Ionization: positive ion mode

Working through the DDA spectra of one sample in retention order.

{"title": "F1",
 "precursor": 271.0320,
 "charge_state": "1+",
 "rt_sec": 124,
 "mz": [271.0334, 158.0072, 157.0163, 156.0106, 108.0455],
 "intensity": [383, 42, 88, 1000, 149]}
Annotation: Neutral formula C9H10N4O2S2 ([M+H]+); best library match sulfamethizole, SMILES Cc1nnc(NS(=O)(=O)c2ccc(N)cc2)s1. Class: Benzenoids / Benzene and substituted derivatives.
Assigned peaks: 271.0334: C9H11N4O2S2+ (precursor); 156.0106: C6H6NO2S+ (piece *S(=O)(=O)c1ccc(N)cc1)

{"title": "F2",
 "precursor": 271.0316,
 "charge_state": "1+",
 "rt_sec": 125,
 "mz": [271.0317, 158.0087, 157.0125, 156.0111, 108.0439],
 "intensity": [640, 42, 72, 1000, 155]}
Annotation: sulfamethizole, C9H10N4O2S2, [M+H]+, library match (level 2). SMILES Cc1nnc(NS(=O)(=O)c2ccc(N)cc2)s1.
Assigned peaks: 271.0317: C9H11N4O2S2+ (precursor); 158.0087: C6H8NS2+; 156.0111: C6H6NO2S+ (piece *S(=O)(=O)c1ccc(N)cc1); 108.0439: C6H6NO+

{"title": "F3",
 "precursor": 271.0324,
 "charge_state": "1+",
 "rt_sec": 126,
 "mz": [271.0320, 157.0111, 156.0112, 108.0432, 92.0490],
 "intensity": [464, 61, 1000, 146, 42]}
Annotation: Neutral formula C9H10N4O2S2 ([M+H]+); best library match sulfamethizole, SMILES Cc1nnc(NS(=O)(=O)c2ccc(N)cc2)s1.
Assigned peaks: 271.0320: C9H11N4O2S2+ (precursor); 156.0112: C6H6NO2S+ (piece *S(=O)(=O)c1ccc(N)cc1); 108.0432: C4H4N4+•; 92.0490: C6H6N+ (piece *c1ccc(N)cc1)

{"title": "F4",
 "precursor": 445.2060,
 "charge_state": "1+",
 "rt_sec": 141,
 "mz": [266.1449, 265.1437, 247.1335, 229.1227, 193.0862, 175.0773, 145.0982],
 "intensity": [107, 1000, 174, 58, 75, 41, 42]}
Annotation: Level 3: C21H32O10 | [M+H]+ | CC(C=CC1(O)C2(C)COC1(C)CC(OC1OC(CO)C(O)C(O)C1O)C2)=CC(=O)O or isomer.
Assigned peaks: 265.1437: C15H21O4+; 247.1335: C15H19O3+; 229.1227: C15H17O2+; 193.0862: C11H13O3+

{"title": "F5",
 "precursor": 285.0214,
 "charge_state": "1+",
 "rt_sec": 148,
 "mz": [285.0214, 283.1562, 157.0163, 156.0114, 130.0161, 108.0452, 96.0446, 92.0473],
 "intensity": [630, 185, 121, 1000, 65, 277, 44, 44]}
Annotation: Ion formula C10H10ClN4O2S+; adduct and structure open. Class: Benzene and substituted derivatives. (p = 1.00).
Assigned peaks: 285.0214: C10H10ClN4O2S+ (precursor); 156.0114: C6H6NO2S+; 130.0161: C4H5ClN3+; 96.0446: C5H6NO+

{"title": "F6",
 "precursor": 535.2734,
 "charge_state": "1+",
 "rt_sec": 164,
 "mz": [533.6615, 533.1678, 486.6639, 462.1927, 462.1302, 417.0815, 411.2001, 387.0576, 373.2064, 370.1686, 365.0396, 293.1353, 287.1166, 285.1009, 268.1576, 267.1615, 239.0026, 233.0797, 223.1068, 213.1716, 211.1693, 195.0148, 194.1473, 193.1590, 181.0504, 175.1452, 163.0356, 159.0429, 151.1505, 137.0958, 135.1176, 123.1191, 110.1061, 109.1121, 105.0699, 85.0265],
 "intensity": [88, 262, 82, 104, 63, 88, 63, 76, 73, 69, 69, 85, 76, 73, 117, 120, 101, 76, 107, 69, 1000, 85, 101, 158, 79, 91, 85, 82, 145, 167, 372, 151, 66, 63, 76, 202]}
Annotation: Ion formula C25H43O12+; adduct and structure open. (p = 0.96).
Assigned peaks: 373.2064: C15H33O10+; 239.0026: C6H7O10+; 233.0797: C13H13O4+; 211.1693: C13H23O2+; 193.1590: C13H21O+; 159.0429: C10H7O2+; 137.0958: C9H13O+; 135.1176: C10H15+; 105.0699: C8H9+

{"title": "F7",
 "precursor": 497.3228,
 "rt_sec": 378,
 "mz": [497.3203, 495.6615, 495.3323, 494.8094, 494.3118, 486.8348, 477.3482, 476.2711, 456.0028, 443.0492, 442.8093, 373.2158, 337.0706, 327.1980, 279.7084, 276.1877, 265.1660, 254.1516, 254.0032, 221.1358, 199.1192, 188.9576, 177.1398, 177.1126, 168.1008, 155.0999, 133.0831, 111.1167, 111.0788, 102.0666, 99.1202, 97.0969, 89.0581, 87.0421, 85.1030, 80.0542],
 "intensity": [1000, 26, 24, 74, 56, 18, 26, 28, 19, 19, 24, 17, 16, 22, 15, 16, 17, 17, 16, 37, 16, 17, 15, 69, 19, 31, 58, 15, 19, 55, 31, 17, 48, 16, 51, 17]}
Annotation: Unknown.

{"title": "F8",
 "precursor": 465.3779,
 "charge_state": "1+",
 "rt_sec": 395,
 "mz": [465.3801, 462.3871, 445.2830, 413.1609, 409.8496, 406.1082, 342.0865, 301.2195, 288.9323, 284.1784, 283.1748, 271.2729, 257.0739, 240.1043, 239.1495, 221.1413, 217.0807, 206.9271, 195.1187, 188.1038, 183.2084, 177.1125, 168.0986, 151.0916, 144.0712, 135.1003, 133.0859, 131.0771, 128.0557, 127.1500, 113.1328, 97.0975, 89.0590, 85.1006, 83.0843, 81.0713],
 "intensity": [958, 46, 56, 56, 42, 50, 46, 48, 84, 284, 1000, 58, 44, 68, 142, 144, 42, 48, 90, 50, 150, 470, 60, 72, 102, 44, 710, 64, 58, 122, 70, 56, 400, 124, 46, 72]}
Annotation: C25H53O7+; most likely C25H52O7 as [M+H]+. No structure assigned. (p = 0.94).
Assigned peaks: 465.3801: C25H53O7+ (precursor); 283.1748: C12H27O7+; 239.1495: C10H23O6+; 113.1328: C8H17+; 85.1006: C6H13+
Ranked candidates for C25H52O7 [M+H]+: 34% CCCCCCCCCCCCCOCCOCCOCCOCCOCCOCCO; 13% CC(C)CCCCCCCCCCOCCOCCOCCOCCOCCOCCO; 53% something else

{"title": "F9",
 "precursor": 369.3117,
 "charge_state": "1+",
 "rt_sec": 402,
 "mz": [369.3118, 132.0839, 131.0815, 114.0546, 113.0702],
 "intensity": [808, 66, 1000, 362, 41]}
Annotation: Best ion formula, uncertain: C21H41N2O3+. (p = 0.79).
Assigned peaks: 369.3118: C21H41N2O3+ (precursor); 131.0815: C5H11N2O2+; 114.0546: C5H8NO2+; 113.0702: C5H9N2O+

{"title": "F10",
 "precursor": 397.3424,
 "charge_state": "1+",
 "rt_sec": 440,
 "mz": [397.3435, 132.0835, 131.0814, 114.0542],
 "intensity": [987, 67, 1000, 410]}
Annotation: C23H45N2O3+; most likely C23H44N2O3 as [M+H]+. No structure assigned. (p = 0.79).
Assigned peaks: 397.3435: C23H45N2O3+ (precursor); 131.0814: C5H11N2O2+; 114.0542: C5H8NO2+
Ranked candidates for C23H44N2O3 [M+H]+: 16% CCCCCCCCCCCCCCCCCC(=O)NCCN1CCOC1=O (in silico); 84% something else
